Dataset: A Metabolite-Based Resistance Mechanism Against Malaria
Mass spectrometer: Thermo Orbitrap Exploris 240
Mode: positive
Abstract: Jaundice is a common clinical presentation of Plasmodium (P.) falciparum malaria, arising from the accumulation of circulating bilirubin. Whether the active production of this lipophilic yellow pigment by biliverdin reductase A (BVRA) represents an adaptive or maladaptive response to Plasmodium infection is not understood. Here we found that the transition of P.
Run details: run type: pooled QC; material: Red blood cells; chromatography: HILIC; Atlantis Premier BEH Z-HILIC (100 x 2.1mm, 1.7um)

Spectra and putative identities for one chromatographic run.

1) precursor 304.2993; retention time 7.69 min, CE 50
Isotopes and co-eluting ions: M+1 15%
58.0650  31 [C3H8N+]
91.0541  100 [C7H7+]
212.2370  21 [C14H30N+ loss of C7H8]
304.2993  48 [C21H38N+ precursor]
Result: Benzododecinium, CCCCCCCCCCCC[N+](C)(C)Cc1ccccc1 or a close isomer (C21H38N, [M]+). Likely class: Benzene and substituted derivatives.
Ranked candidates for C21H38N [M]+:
  Benzododecinium, CCCCCCCCCCCC[N+](C)(C)Cc1ccccc1 (97%)
  not listed (3%)

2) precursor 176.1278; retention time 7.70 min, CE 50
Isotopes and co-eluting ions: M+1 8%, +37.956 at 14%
59.0492  9 [C3H7O+]
60.0807  50 [C3H10N+]
61.0284  16 [C2H5O2+]
85.0283  39 [C4H5O2+ loss of C4H13NO]
89.0232  43 [C3H5O3+ loss of C5H13N]
89.0600  16 [C4H9O2+ loss of C4H9NO]
117.0546  66 [C5H9O3+ loss of C3H9N]
169.8615  7
176.1279  100 [C8H18NO3+ precursor]
Result: Ion formula C8H18NO3+; adduct and structure open.

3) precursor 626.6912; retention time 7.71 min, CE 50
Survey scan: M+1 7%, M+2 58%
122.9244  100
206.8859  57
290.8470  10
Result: No confident match or formula.

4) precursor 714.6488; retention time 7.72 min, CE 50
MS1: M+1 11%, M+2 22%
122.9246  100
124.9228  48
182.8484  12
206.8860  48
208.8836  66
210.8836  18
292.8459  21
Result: No confident match or formula.

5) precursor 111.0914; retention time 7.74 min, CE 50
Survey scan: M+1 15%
45.9798  5
52.0528  6
70.0651  27 [C4H8N+ loss of C2H3N]
73.0433  5
93.9324  6
111.0915  100 [C6H11N2+ precursor]
Result: Ion formula C6H11N2+; adduct and structure open.

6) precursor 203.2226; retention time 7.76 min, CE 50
58.0651  19 [C3H8N+]
72.0809  10 [C4H10N+]
84.0807  39 [C5H10N+]
112.1119  100
129.1387  42 [C7H17N2+ (piece *CCCCNCCCN)]
131.9923  7
Result: C10H26N4, seen as [M+H]+. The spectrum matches Spermine, NCCCNCCCCNCCCN (MSI level 2). Class: Organonitrogen compounds.

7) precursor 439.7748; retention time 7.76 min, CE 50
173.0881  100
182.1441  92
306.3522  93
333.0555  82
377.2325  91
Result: Not annotated.

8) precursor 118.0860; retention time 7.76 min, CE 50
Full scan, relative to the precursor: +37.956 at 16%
55.0543  17 [C4H7+ loss of CH5NO2]
71.0314  7
72.0807  100 [C4H10N+ loss of CH2O2]
118.0864  20 [C5H12NO2+ precursor]
Result: Ion formula C5H12NO2+; adduct and structure open. Likely class: Carboxylic acids and derivatives.

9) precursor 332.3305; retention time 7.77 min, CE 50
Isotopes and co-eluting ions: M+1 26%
58.0650  36 [C3H8N+]
91.0541  100 [C7H7+]
240.2689  23 [C16H34N+ loss of C7H8]
332.3310  57 [C23H42N+ precursor]
Result: Benzyl-dimethyl-tetradecylammonium, CCCCCCCCCCCCCC[N+](C)(C)Cc1ccccc1 or a close isomer (C23H42N, [M]+). Likely class: Benzene and substituted derivatives.
Ranked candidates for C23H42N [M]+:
  Benzyl-dimethyl-tetradecylammonium, CCCCCCCCCCCCCC[N+](C)(C)Cc1ccccc1 (96%)
  not listed (4%)

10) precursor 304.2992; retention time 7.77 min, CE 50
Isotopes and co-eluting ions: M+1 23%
58.0650  33 [C3H8N+]
91.0540  100 [C7H7+]
212.2372  21 [C14H30N+ loss of C7H8]
304.2994  58 [C21H38N+ precursor]
Result: Benzododecinium, CCCCCCCCCCCC[N+](C)(C)Cc1ccccc1 or a close isomer (C21H38N, [M]+). Likely class: Benzene and substituted derivatives.
Ranked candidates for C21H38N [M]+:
  Benzododecinium, CCCCCCCCCCCC[N+](C)(C)Cc1ccccc1 (97%)
  not listed (3%)

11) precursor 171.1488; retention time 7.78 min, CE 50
46.0652  100 [C2H8N+]
55.0543  42 [C4H7+]
72.0445  74 [C3H6NO+ loss of C6H13N]
84.9503  41
120.8647  35
169.2171  37
171.1482  54 [C9H19N2O+ precursor]
Result: Ion C9H19N2O+, likely [M+H]+ of C9H18N2O; structure open.
Ranked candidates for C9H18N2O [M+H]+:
  3-Cyclohexyl-1,1-dimethylurea, CN(C)C(=O)NC1CCCCC1 (17%)
  not listed (83%)

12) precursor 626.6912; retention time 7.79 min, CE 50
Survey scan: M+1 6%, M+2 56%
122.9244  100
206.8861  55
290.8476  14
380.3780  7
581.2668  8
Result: Unknown.

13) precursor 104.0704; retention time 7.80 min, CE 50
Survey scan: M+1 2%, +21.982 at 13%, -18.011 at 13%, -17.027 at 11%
43.0178  25 [C2H3O+ loss of C2H7NO]
45.0335  23 [C2H5O+ loss of C2H5NO]
58.0652  25 [C3H8N+ loss of CH2O2]
60.0807  12
69.0334  41 [C4H5O+ loss of H2O + NH3]
86.0603  20 [C4H8NO+ loss of H2O]
87.0439  100 [C4H7O2+ loss of NH3]
Result: Putatively gamma-Aminobutyric acid (C4H9NO2, [M+H]+): NCCCC(=O)O. Belongs to Carboxylic acids and derivatives.

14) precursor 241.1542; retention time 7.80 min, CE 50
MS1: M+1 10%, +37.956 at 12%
58.0650  26 [C3H8N+]
64.0093  5
84.0808  10 [C5H10N+]
241.1544  100 [C12H21N2O3+ precursor]
Result: Ion formula C12H21N2O3+; adduct and structure open.

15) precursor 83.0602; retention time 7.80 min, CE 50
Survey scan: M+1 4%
42.0338  100 [C2H4N+ loss of C2H3N]
78.0005  4
81.0174  4
83.0605  16 [C4H7N2+ precursor]
Result: Ion formula C4H7N2+; adduct and structure open.

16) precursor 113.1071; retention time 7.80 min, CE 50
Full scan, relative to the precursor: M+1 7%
44.0495  6 [C2H6N+ loss of C4H7N]
46.9463  4
70.0652  20 [C4H8N+ loss of C2H5N]
90.8880  5
96.0808  23 [C6H10N+ loss of NH3]
113.1073  100 [C6H13N2+ precursor]
Result: Ion formula C6H13N2+; adduct and structure open.

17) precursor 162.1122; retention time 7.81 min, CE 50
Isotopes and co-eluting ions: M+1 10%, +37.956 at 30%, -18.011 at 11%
43.0179  17 [C2H3O+]
60.0806  36 [C3H10N+]
85.0286  21 [C4H5O2+ loss of C3H11NO]
102.0913  16 [C5H12NO+ loss of C2H4O2]
103.0388  35 [C4H7O3+ loss of C3H9N]
133.0583  6
158.1764  5
162.1125  100 [C7H16NO3+ precursor]
Result: Ion formula C7H16NO3+; adduct and structure open. Likely class: Organonitrogen compounds.

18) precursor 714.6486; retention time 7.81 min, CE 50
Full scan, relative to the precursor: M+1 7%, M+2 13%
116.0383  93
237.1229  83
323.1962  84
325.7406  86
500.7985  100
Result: No confident match or formula.

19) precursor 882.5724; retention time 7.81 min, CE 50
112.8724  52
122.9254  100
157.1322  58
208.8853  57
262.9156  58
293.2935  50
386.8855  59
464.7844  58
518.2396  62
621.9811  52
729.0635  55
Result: No annotation.

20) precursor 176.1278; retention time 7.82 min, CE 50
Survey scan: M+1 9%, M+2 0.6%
45.0334  4
57.0334  6 [C3H5O+]
59.0490  11
60.0807  59 [C3H10N+]
61.0284  18 [C2H5O2+]
71.0491  5 [C4H7O+]
85.0283  43 [C4H5O2+ loss of C4H13NO]
89.0232  52
89.0596  18
116.1071  4 [C6H14NO+ loss of C2H4O2]
117.0545  76 [C5H9O3+ loss of C3H9N]
176.1280  100 [C8H18NO3+ precursor]
Result: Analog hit: Carnitine | C[N+](C)(C)CC(O)CC(=O)[O-] | [M+H]+ | delta +14.0157 | +CH2. So [M+H]+ of C8H17NO3. Treat the relationship as a lead only.
